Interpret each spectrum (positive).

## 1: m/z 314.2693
# > 40 %
279.232 [C18H31O2+ loss of H2O + NH3] / 95.049 [C6H7O+] / 95.086 [C7H11+] / 297.243 [C18H33O3+ loss of NH3]
# 10–40 %
57.070 [C4H9+] / 153.128 [C10H17O+] / 71.086 [C5H11+] / 69.070 [C5H9+] / 280.236 / 81.070 [C6H9+] / 169.159 [C11H21O+] / 170.154 [C10H20NO+] / 85.101 [C6H13+] / 221.190 [C15H25O+ loss of C3H11NO2] / 109.102 [C8H13+] / 261.222 [C18H29O+ loss of 2 H2O + NH3] / 83.086 [C6H11+] / 135.117 [C10H15+] / 155.143 [C10H19O+] / 107.086 [C8H11+] / 93.070 [C7H9+] / 243.211 [C18H27+ loss of H9NO3]
Interpretation: Ion formula C18H36NO3+; adduct and structure open. Elutes at 326 s.

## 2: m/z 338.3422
# > 40 %
83.086 [C6H11+] / 97.101 [C7H13+] / 338.342 [C22H44NO+ precursor] / 69.070 [C5H9+] / 95.086 [C7H11+] / 57.070 [C4H9+] / 81.070 [C6H9+] / 71.086 [C5H11+] / 111.117 [C8H15+] / 109.101 [C8H13+] / 135.117 [C10H15+]
# 10–40 %
121.102 [C9H13+] / 321.316 [C22H41O+ loss of NH3] / 114.092 [C6H12NO+] / 303.305 [C22H39+ loss of H2O + NH3] / 149.133 [C11H17+] / 100.076 [C5H10NO+] / 55.055 [C4H7+] / 85.101 [C6H13+] / 107.086 [C8H11+] / 111.081 [C7H11O+] / 97.065 [C6H9O+]
Interpretation: Ion formula C22H44NO+; adduct and structure open. Class: Fatty Acyls. Elutes at 337 s.

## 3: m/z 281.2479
# > 40 %
281.248 [C18H33O2+ precursor] / 85.029 [C4H5O2+] / 242.285
# 10–40 %
69.070 [C5H9+] / 57.070 [C4H9+] / 83.086 [C6H11+] / 97.101 [C7H13+] / 95.086 [C7H11+] / 81.070 [C6H9+] / 71.086 [C5H11+] / 109.102 [C8H13+] / 85.101 [C6H13+] / 123.117 [C9H15+] / 135.117 [C10H15+] / 55.055 [C4H7+] / 111.117 [C8H15+] / 67.055 [C5H7+] / 97.065 [C6H9O+] / 99.044 [C5H7O2+] / 121.102 [C9H13+]
# ≤ 10 %
247.242 / 149.133 [C11H17+]
Interpretation: Ion formula C18H33O2+; adduct and structure open. Elutes at 339 s.
Candidates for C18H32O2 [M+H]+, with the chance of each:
- CCCCCCCCCCCCC1CC(=O)C=C(C)O1 (in silico): 13%
- 5,5-dihexylcyclohexane-1,3-dione, CCCCCCC1(CCCCCC)CC(=O)CC(=O)C1: 7%
- other: 80%

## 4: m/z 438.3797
# > 40 %
89.060 / 57.070 [C4H9+] / 133.086 / 71.086 [C5H11+] / 109.102 [C8H13+] / 95.086 [C7H11+]
# 10–40 %
399.212 / 81.070 [C6H9+] / 123.117 [C9H15+] / 69.070 [C5H9+] / 83.086 [C6H11+] / 85.101 [C6H13+] / 87.044 [C4H7O2+] / 97.101 [C7H13+] / 121.102 [C9H13+] / 239.150 [C10H23O6+] / 149.024 / 107.086 [C8H11+] / 135.117 [C10H15+] / 111.117 [C8H15+] / 137.133 [C10H17+] / 310.311 [C20H40NO+]
Interpretation: Likely formula C23H48O6 ([M+NH4]+, ion C23H52NO6+). Class: Organooxygen compounds. Elutes at 341 s.
Candidates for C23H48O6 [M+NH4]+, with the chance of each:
- 2-[2-[2-[2-(2-tridecoxyethoxy)ethoxy]ethoxy]ethoxy]ethanol, CCCCCCCCCCCCCOCCOCCOCCOCCOCCO: 29%
- other: 71%

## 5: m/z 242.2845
# > 40 %
242.285 [C16H36N+ precursor]
# 10–40 %
57.070 [C4H9+] / 71.086 [C5H11+] / 226.181 / 85.101 [C6H13+]
# ≤ 10 %
180.175 / 81.070 / 95.086 / 83.086 [C6H11+] / 202.110 / 163.148 / 97.101 [C7H13+] / 131.086 / 93.070 / 121.101 / 226.081 / 69.070 [C5H9+] / 201.114 / 109.102 / 55.055 [C4H7+] / 67.055 / 107.086
Interpretation: Ion formula C16H36N+; adduct and structure open. Elutes at 342 s.

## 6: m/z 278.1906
# > 40 %
278.191 [C20H24N+ precursor]
# 10–40 %
233.133 [C18H17+ loss of C2H7N] / 91.054 [C7H7+ benzyl/tropylium] / 105.070 [C8H9+] / 117.070 [C9H9+] / 191.086 [C15H11+ loss of C5H13N]
# ≤ 10 %
84.081 [C5H10N+] / 219.057 / 234.136 / 155.086 [C12H11+] / 218.110 [C17H14+•] / 205.102 [C16H13+ (piece *C=C1c2ccccc2CCc2ccccc21)] / 129.070 [C10H9+] / 58.066 [C3H8N+ dimethyliminium] / 179.086 [C14H11+ loss of C6H13N] / 92.058 / 81.070 / 106.073 / 57.070 / 118.074 / 95.086 / 178.078
Interpretation: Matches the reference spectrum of Amitriptyline. Formula C20H23N, ion [M+H]+, structure c12ccccc1CCc1ccccc1C2=CCCN(C)C. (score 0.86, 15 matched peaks). Elutes at 347 s.

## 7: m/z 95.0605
# > 40 %
54.034 [C3H4N+ loss of C2H3N]
# 10–40 %
53.998 / 95.061 [C5H7N2+ precursor]
# ≤ 10 %
55.038 / 67.029 / 67.055
Interpretation: Ion formula C5H7N2+; adduct and structure open. Elutes at 353 s.

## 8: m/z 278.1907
# > 40 %
278.191 [C20H24N+ precursor]
# 10–40 %
91.054 [C7H7+ benzyl/tropylium] / 233.133 [C18H17+ loss of C2H7N] / 105.070 [C8H9+] / 117.070 [C9H9+] / 191.086 [C15H11+ loss of C5H13N]
# ≤ 10 %
84.081 [C5H10N+] / 155.086 [C12H11+] / 234.136 / 218.109 [C17H14+•] / 205.102 [C16H13+ (piece *C=C1c2ccccc2CCc2ccccc21)] / 219.057 / 58.066 [C3H8N+ dimethyliminium] / 106.074 / 129.070 [C10H9+] / 178.078 / 179.087 [C14H11+ loss of C6H13N] / 95.086 / 118.074 / 92.058 / 204.094 / 207.117 [C16H15+ (piece *C=C1c2ccccc2CCc2ccccc21)]
Interpretation: Putatively Amitriptyline (C20H23N, [M+H]+): N(C)(C)CCC=C1c2ccccc2CCc2ccccc21. Class: Benzenoids / Dibenzocycloheptenes. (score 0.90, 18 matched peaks). Elutes at 358 s.

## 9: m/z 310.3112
# > 40 %
270.280 [C17H36NO+ loss of C3H4] / 310.311 [C20H40NO+ precursor]
# 10–40 %
158.154 [C9H20NO+] / 57.070 [C4H9+] / 71.086 [C5H11+] / 74.097 [C4H12N+] / 271.284
# ≤ 10 %
83.086 [C6H11+] / 97.101 [C7H13+] / 101.060 / 69.070 [C5H9+] / 95.086 [C7H11+] / 81.070 [C6H9+] / 73.029 / 109.102 [C8H13+] / 293.211 / 85.101 [C6H13+] / 107.086 [C8H11+] / 237.113 / 55.055 [C4H7+] / 67.055 / 60.045
Interpretation: Ion formula C20H40NO+; adduct and structure open. Possibly formed in the source. Elutes at 363 s.

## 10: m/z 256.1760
# > 40 %
89.060 [C4H9O2+ (piece *CCOCCO)] / 239.149 [C10H23O6+ loss of NH3] / 133.087 [C6H13O3+ (piece *CCOCCOCCO)]
# ≤ 10 %
177.113 [C8H17O4+ (piece *CCOCCOCCOCCO)] / 240.152 / 151.097 [C6H15O4+ (piece *OCCOCCOCCO)] / 90.063 / 195.124 / 130.087 / 134.090 / 107.071 / 81.070 / 95.086
Interpretation: C10H22O6, seen as [M+NH4]+; assigned to pentaethylene glycol, OCCOCCOCCOCCOCCO. Class: Organooxygen compounds. Elutes at 365 s.
Candidates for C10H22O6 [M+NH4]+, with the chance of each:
- pentaethylene glycol, OCCOCCOCCOCCOCCO: 91%
- other: 9%

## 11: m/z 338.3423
# > 40 %
338.342 [C22H44NO+ precursor] / 83.086 [C6H11+] / 69.070 [C5H9+] / 97.101 [C7H13+] / 57.070 [C4H9+] / 95.086 [C7H11+] / 81.070 [C6H9+]
# 10–40 %
71.086 [C5H11+] / 111.117 [C8H15+] / 135.117 [C10H15+] / 321.316 [C22H41O+ loss of NH3] / 109.102 [C8H13+] / 303.305 [C22H39+ loss of H2O + NH3] / 121.102 [C9H13+] / 149.133 [C11H17+] / 55.055 [C4H7+] / 85.101 [C6H13+] / 100.076 [C5H10NO+] / 114.092 [C6H12NO+] / 97.065 [C6H9O+] / 67.055 [C5H7+] / 111.081 [C7H11O+]
Interpretation: C22H43NO, seen as [M+H]+: FA 22:1 amide. The chain is known only by its carbons and double bonds. (fatty acid amide). Elutes at 369 s.

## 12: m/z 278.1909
# > 40 %
278.191 [C20H24N+ precursor]
# 10–40 %
233.133 [C18H17+ loss of C2H7N] / 91.054 [C7H7+] / 105.070 [C8H9+] / 117.070 [C9H9+] / 191.086 [C15H11+ loss of C5H13N]
# ≤ 10 %
234.136 / 155.086 [C12H11+] / 84.081 [C5H10N+] / 219.058 / 205.102 [C16H13+ loss of C4H11N] / 218.109 [C17H14+•] / 58.066 [C3H8N+] / 92.058 / 149.024 / 178.078 / 129.070 [C10H9+] / 192.089 / 106.074 / 179.086 [C14H11+ loss of C6H13N] / 118.074 / 57.070 [C4H9+]
Interpretation: Ion formula C20H24N+; adduct and structure open. Class: Dibenzocycloheptenes. Elutes at 369 s.

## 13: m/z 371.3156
# > 40 %
129.055 [C6H9O3+] / 147.066 [C6H11O4+] / 111.044 [C6H7O2+] / 101.060 [C5H9O2+]
# 10–40 %
57.070 [C4H9+] / 71.086 [C5H11+]
# ≤ 10 %
55.055 [C4H7+] / 89.060 / 95.086 / 81.070 / 83.049 [C5H7O+] / 133.086 / 97.101 / 69.070 / 83.086 / 130.058 / 91.057 / 109.102 / 148.069 / 73.029 / 112.048 / 102.063
Interpretation: Level 3: C22H42O4 | [M+H]+ | Di(2-ethylhexyl) adipate or isomer | CCCCC(CC)COC(=O)CCCCC(=O)OCC(CC)CCCC. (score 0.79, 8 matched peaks). Elutes at 369 s.

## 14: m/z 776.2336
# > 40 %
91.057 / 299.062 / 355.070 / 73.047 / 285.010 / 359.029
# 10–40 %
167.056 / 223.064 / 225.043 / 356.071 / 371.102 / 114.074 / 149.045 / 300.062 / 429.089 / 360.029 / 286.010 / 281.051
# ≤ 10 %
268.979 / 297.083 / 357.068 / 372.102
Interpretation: No annotation. Elutes at 375 s.

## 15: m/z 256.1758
# > 40 %
89.060 [C4H9O2+ (piece *CCOCCO)] / 133.086 [C6H13O3+ (piece *CCOCCOCCO)] / 239.149 [C10H23O6+ loss of NH3]
# ≤ 10 %
177.113 [C8H17O4+ (piece *CCOCCOCCOCCO)] / 240.152 / 130.087 / 90.063 / 134.090 / 195.124 / 151.097 / 107.071
Interpretation: C10H22O6, seen as [M+NH4]+; assigned to pentaethylene glycol, OCCOCCOCCOCCOCCO. Class: Organooxygen compounds. Elutes at 376 s.
Candidates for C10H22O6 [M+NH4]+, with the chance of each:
- pentaethylene glycol, OCCOCCOCCOCCOCCO: 91%
- other: 9%

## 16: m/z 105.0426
# > 40 %
64.016 [C2H3NNa+ loss of C2H3N]
# 10–40 %
58.066 / 66.034 [C4H4N+ loss of H2NNa]
Interpretation: Ion formula C4H6N2Na+; adduct and structure open. This ion alone may not settle the call. Elutes at 377 s.

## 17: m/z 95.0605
# > 40 %
54.034 [C3H4N+ loss of C2H3N]
# 10–40 %
53.998 / 95.061 [C5H7N2+ precursor]
# ≤ 10 %
55.038
Interpretation: Ion formula C5H7N2+; adduct and structure open. Elutes at 378 s.

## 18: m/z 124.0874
# > 40 %
124.087 [C6H10N3+ precursor]
# 10–40 %
82.053
# ≤ 10 %
84.045 / 83.061 [C4H7N2+ loss of C2H3N] / 59.061 [C2H7N2+ loss of C4H3N] / 107.061 [C6H7N2+ loss of NH3] / 85.040 / 83.056 / 118.147
Interpretation: Ion formula C6H10N3+; adduct and structure open. Elutes at 378 s.

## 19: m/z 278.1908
# > 40 %
278.191 [C20H24N+ precursor]
# 10–40 %
233.133 [C18H17+ loss of C2H7N] / 91.054 [C7H7+] / 117.070 [C9H9+] / 105.070 [C8H9+] / 191.086 [C15H11+ loss of C5H13N] / 219.057 / 234.136 / 84.081 [C5H10N+]
# ≤ 10 %
155.086 [C12H11+] / 218.110 [C17H14+•] / 205.102 [C16H13+ loss of C4H11N] / 58.066 [C3H8N+] / 129.071 [C10H9+] / 178.078 / 149.024 / 179.087 [C14H11+ loss of C6H13N] / 118.073 / 106.073 / 201.048 / 92.058 / 204.094
Interpretation: Ion formula C20H24N+; adduct and structure open. Class: Dibenzocycloheptenes. Elutes at 379 s.

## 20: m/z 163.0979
# > 40 %
124.087 [C6H10N3+ loss of C2HN]
# 10–40 %
82.053 / 123.080 [C6H9N3+•] / 81.045 [C4H5N2+ loss of C4H6N2] / 163.098 [C8H11N4+ precursor]
# ≤ 10 %
122.072 [C6H8N3+ loss of C2H3N] / 54.034 [C3H4N+] / 83.024 / 83.061 / 124.051 / 150.103 / 140.083
Interpretation: Ion formula C8H11N4+; adduct and structure open. Elutes at 380 s.

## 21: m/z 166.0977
# > 40 %
124.087 [C6H10N3+ loss of C2H2O] / 126.067 [C5H8N3O+ loss of C3H4] / 125.083 / 166.098 [C8H12N3O+ precursor]
# 10–40 %
149.071 [C8H9N2O+ loss of NH3] / 125.071 [C6H9N2O+ loss of C2H3N] / 150.067 [C7H8N3O+ loss of CH4] / 125.090 / 89.060 / 84.045 [C4H6NO+ loss of C4H6N2]
# ≤ 10 %
150.055 / 83.061 [C4H7N2+ loss of C4H5NO] / 125.973 / 109.076 [C6H9N2+ loss of C2H3NO] / 121.076 [C7H9N2+ loss of CH3NO] / 85.040 [C3H5N2O+ loss of C5H7N] / 127.051 / 151.097 / 148.087 / 107.061 / 108.045 / 126.092
Interpretation: Ion formula C8H12N3O+; adduct and structure open. Elutes at 381 s.

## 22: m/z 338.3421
# > 40 %
338.342 [C22H44NO+ precursor]
# ≤ 10 %
69.070 [C5H9+] / 72.081 / 57.070 [C4H9+] / 83.086 [C6H11+] / 97.101 [C7H13+] / 71.086 [C5H11+] / 95.086 [C7H11+] / 89.060 / 109.102 [C8H13+] / 135.118 [C10H15+] / 111.117 [C8H15+] / 81.070 [C6H9+] / 85.101 [C6H13+] / 121.102 [C9H13+] / 283.170 / 55.055 [C4H7+] / 303.305 [C22H39+ loss of H2O + NH3] / 149.133 [C11H17+] / 67.055 [C5H7+] / 321.264 / 321.316 [C22H41O+ loss of NH3]
Interpretation: Tentative: FA 22:1 amide (C22H43NO, [M+H]+). Class: fatty acid amide. Elutes at 384 s.

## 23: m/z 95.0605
# > 40 %
54.034 [C3H4N+ loss of C2H3N]
# 10–40 %
53.998 / 95.061 [C5H7N2+ precursor]
# ≤ 10 %
55.038 / 56.050 / 67.029
Interpretation: Ion formula C5H7N2+; adduct and structure open. Elutes at 389 s.

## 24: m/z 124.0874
# > 40 %
124.087 [C6H10N3+ precursor]
# 10–40 %
82.053
# ≤ 10 %
83.061 [C4H7N2+ loss of C2H3N] / 84.045 / 83.056 / 107.061 [C6H7N2+ loss of NH3] / 85.040 / 59.061 [C2H7N2+ loss of C4H3N] / 81.045 [C4H5N2+ loss of C2H5N]
Interpretation: Ion formula C6H10N3+; adduct and structure open. Elutes at 389 s.

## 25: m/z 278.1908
# > 40 %
278.191 [C20H24N+ precursor]
# 10–40 %
233.133 [C18H17+ loss of C2H7N] / 91.054 [C7H7+] / 105.070 [C8H9+] / 117.070 [C9H9+] / 191.086 [C15H11+ loss of C5H13N]
# ≤ 10 %
155.086 [C12H11+] / 234.136 / 84.081 [C5H10N+] / 219.057 / 218.109 [C17H14+•] / 205.102 [C16H13+ loss of C4H11N] / 92.058 / 58.066 [C3H8N+] / 192.090 / 118.074 / 178.078 / 106.073 / 95.086 [C7H11+] / 129.070 [C10H9+] / 219.113 / 204.093
Interpretation: Ion formula C20H24N+; adduct and structure open. Class: Dibenzocycloheptenes. Elutes at 391 s.

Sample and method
Acquired on: Q-Exactive
Run type: blank
Project: assorted dataset
Accession: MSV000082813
